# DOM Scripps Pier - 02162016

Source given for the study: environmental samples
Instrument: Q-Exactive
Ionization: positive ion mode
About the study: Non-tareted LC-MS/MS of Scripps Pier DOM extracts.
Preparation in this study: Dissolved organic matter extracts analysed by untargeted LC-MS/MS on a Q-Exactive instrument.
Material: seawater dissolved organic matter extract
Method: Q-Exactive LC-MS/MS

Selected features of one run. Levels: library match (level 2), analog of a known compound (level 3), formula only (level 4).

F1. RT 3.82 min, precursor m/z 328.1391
87.044[24]
89.060[267] = C4H9O2+
103.039[42] = C4H7O3+
103.075[31]
117.055[999] = C5H9O3+
131.070[17]
133.086[156] = C6H13O3+
161.081[75] = C7H13O4+
177.113[57] = C8H17O4+
205.089[12]
209.032[13]
219.103[14]
223.117[13]
247.097[21]
250.107[18]
264.092[11]
264.125[17]
265.107[21]
275.092[18]
278.100[12]
282.136[17]
292.120[19]
293.103[37]
293.138[18]
296.113[25]
310.131[41]
311.116[31]
311.171[193]
-> C15H22NO7+; most likely C15H18O7 as [M+NH4]+. No structure assigned.

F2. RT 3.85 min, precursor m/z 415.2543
87.044[55] = C4H7O2+
89.060[999] = C4H9O2+
107.070[14] = C4H11O3+
109.065[13]
131.070[17] = C6H11O3+
133.086[567] = C6H13O3+
161.096[13]
177.113[121] = C8H17O4+
201.091[16]
213.092[13]
215.108[13]
217.086[15]
219.102[13]
221.139[15] = C10H21O5+
243.101[14]
245.117[13]
273.114[14]
287.129[15]
305.101[15]
319.118[13]
333.097[16]
333.134[28]
351.105[19]
351.146[18]
361.129[15]
379.142[23]
380.144[18]
415.254[15] = precursor
-> Tentative: Nonaethylene glycol (C18H38O10, [M+H]+), OCCOCCOCCOCCOCCOCCOCCOCCOCCO, or a close isomer. Compound class: Organooxygen compounds.

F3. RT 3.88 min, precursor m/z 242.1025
94.067[10]
95.087[12]
105.071[12]
108.082[11]
110.060[14]
122.060[31]
124.076[78] = C7H10NO+
136.076[42] = C8H10NO+
138.091[31]
150.055[34]
150.091[18]
154.086[23]
164.071[60] = C9H10NO2+
165.092[11]
166.086[25]
168.066[25]
168.102[17]
178.085[14]
182.081[203] = C9H12NO3+
192.066[219] = C10H10NO3+
196.097[45] = C10H14NO3+
196.170[15]
207.102[12]
210.077[999] = C10H12NO4+
224.091[72] = C11H14NO4+
224.129[26]
224.163[21]
-> C11H16NO5+; most likely C11H15NO5 as [M+H]+. No structure assigned.

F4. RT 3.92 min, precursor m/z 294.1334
152.071[16]
160.076[52] = C10H10NO+
174.091[42] = C11H12NO+
188.071[40]
188.107[22]
189.078[41]
202.086[104] = C12H12NO2+
202.123[15]
216.066[12]
216.102[35]
220.099[12]
220.134[13]
230.082[44] = C13H12NO3+
230.117[33]
232.134[12]
234.076[13]
234.113[75] = C13H16NO3+
244.096[28]
248.092[22]
248.128[50] = C14H18NO3+
258.112[24]
262.108[999] = C14H16NO4+
266.139[17]
276.088[33]
276.124[107] = C15H18NO4+
276.160[34]
276.197[12]
294.134[652] = precursor
-> C15H20NO5+; most likely C15H19NO5 as [M+H]+. No structure assigned.

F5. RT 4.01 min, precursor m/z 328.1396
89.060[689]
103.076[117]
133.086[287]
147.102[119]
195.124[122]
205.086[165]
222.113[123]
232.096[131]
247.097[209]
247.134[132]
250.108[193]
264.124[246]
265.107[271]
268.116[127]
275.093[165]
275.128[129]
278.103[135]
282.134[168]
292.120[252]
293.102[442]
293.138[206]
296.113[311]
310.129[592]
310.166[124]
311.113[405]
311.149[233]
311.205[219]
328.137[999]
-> No annotation.

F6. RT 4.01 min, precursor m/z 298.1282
84.081[119] = C5H10N+
107.086[60] = C8H11+
109.065[152] = C7H9O+
117.055[56] = C5H9O3+
123.081[313] = C8H11O+
127.076[114] = C7H11O2+
131.071[61] = C6H11O3+
135.081[60] = C9H11O+
151.112[63] = C10H15O+
179.107[150] = C11H15O2+
197.118[999] = C11H17O3+
206.117[63]
215.128[81] = C11H19O4+
220.097[91] = C12H14NO3+
234.113[172] = C13H16NO3+
235.097[110] = C13H15O4+
238.108[78] = C12H16NO4+
252.123[115] = C13H18NO4+
262.109[94]
263.091[65]
263.128[97]
266.102[99] = C13H16NO5+
280.118[336] = C14H18NO5+
280.156[61]
280.190[121]
281.102[95] = C14H17O6+
281.138[306]
298.128[433] = precursor
-> The ion is C14H20NO6+.

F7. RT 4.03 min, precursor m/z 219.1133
93.069[12]
105.069[18]
117.069[13]
119.085[18]
120.080[12]
130.065[18]
131.086[28]
132.044[16] = C8H6NO+
132.081[53] = C9H10N+
134.097[58]
145.065[13]
145.102[34]
149.096[15]
159.092[612] = C10H11N2+
159.117[20]
160.076[999] = C10H10NO+
163.112[13]
170.061[13]
173.096[52]
173.133[17]
174.091[20]
177.103[313] = C10H13N2O+
191.105[22]
201.068[51]
201.103[255] = C12H13N2O+
201.139[124]
202.087[222] = C12H12NO2+
219.115[457] = precursor
-> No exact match. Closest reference: C5:0 Serotonin, CCCCC(=O)NCCc1c[nH]c2ccc(O)cc12 ([M+H]+ 261.1598), shifted by -42.0470 (-C3H6). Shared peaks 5, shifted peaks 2. Likely C12H14N2O2, observed as [M+H]+. Treat the relationship as a lead only.

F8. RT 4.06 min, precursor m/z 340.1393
87.044[131] = C4H7O2+
96.081[126] = C6H10N+
103.039[225] = C4H7O3+
114.092[210] = C6H12NO+
124.076[175] = C7H10NO+
125.060[123] = C7H9O2+
152.071[237] = C8H10NO2+
154.087[131] = C8H12NO2+
234.112[207] = C13H16NO3+
244.099[166]
248.128[159] = C14H18NO3+
262.108[316] = C14H16NO4+
276.125[325]
277.105[153]
280.117[266]
287.127[137]
290.102[307] = C15H16NO5+
294.134[304] = C15H20NO5+
304.120[327]
305.108[200]
305.139[192]
308.114[373] = C15H18NO6+
322.093[151]
322.130[999] = C16H20NO6+
322.166[237]
323.113[207] = C16H19O7+
323.149[184]
340.141[866] = precursor
-> The ion is C16H22NO7+.

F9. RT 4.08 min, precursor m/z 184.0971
93.070[12]
95.086[22]
96.045[12]
96.081[21]
110.060[68] = C6H8NO+
110.097[14]
121.065[12]
122.097[32]
123.081[18]
124.076[999] = C7H10NO+
138.092[254] = C8H12NO+
142.087[12]
149.060[16]
152.071[15]
156.102[16]
166.087[288] = C9H12NO2+
166.123[83]
167.071[13]
184.097[688] = precursor
-> The ion is C9H14NO3+.

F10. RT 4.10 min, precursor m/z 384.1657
99.044[223] = C5H7O2+
201.091[200] = C13H13O2+
215.107[275] = C14H15O2+
243.103[209] = C15H15O3+
257.118[196] = C16H17O3+
261.114[205]
278.104[220] = C14H16NO5+
285.112[372] = C17H17O4+
292.122[265]
302.107[219]
303.123[630] = C17H19O5+
306.099[219] = C15H16NO6+
306.135[218] = C16H20NO5+
320.117[351]
321.135[458] = C17H21O6+
331.118[591] = C18H19O6+
331.155[196]
338.126[241]
348.110[326]
348.148[347]
349.130[999] = C18H21O7+
349.165[214]
352.103[197]
352.139[288] = C17H22NO7+
366.116[571]
366.160[520]
367.139[824] = C18H23O8+
384.162[450] = precursor
-> The ion is C18H26NO8+.

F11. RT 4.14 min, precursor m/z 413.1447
173.096[408] = C12H13O+
177.091[365] = C11H13O2+
187.076[406] = C12H11O2+
189.091[370] = C12H13O2+
215.107[454] = C14H15O2+
217.087[373] = C13H13O3+
227.108[360]
229.123[420] = C15H17O2+
241.123[383] = C16H17O2+
243.102[529] = C15H15O3+
245.118[376] = C15H17O3+
257.118[441] = C16H17O3+
261.113[406] = C15H17O4+
271.097[545] = C16H15O4+
285.112[563] = C17H17O4+
289.108[444] = C16H17O5+
303.123[647] = C17H19O5+
313.107[381] = C18H17O5+
317.103[424] = C17H17O6+
321.135[363] = C17H21O6+
331.118[942] = C18H19O6+
335.114[513] = C17H19O7+
349.129[999] = C18H21O7+
359.111[540]
363.110[380]
367.140[456] = C18H23O8+
377.121[961]
395.131[833]
-> C19H25O10+; most likely C19H24O10 as [M+H]+. No structure assigned.

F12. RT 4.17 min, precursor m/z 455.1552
83.050[355] = C5H7O+
95.049[355] = C6H7O+
109.065[446] = C7H9O+
163.076[338] = C10H11O2+
215.107[413] = C14H15O2+
227.106[344] = C15H15O2+
241.086[380] = C15H13O3+
241.123[296] = C16H17O2+
243.102[309] = C15H15O3+
257.119[313]
269.118[347] = C17H17O3+
285.113[367] = C17H17O4+
299.128[316] = C18H19O4+
313.107[451] = C18H17O5+
327.124[474] = C19H19O5+
331.119[407] = C18H19O6+
345.135[420]
355.117[390] = C20H19O6+
355.156[297]
359.113[317] = C19H19O7+
363.146[294]
373.128[637] = C20H21O7+
377.126[345]
391.141[676]
401.117[436]
419.131[888]
437.144[999] = C21H25O10+
447.352[366]
-> C21H27O11+; most likely C21H26O11 as [M+H]+. No structure assigned.
Chance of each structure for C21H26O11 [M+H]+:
COC(=O)C12OCC34C(CC5C(C)=CC(=O)C(O)C5(C)C3C(O)C1O)OC(=O)C(O)C24O (in silico), p=5%
COC1C(=O)OC2OC34C(=O)OC5C(O)C(C(C)(C)C)C21C53C(O)C1OC(=O)C(C)C14O, p=4%
COC(=O)C12OCC34C(CC5C(C)=C(O)C(=O)CC5(C)C3C(O)C1O)OC(=O)C(O)C24O (in silico), p=3%
none of these, p=88%
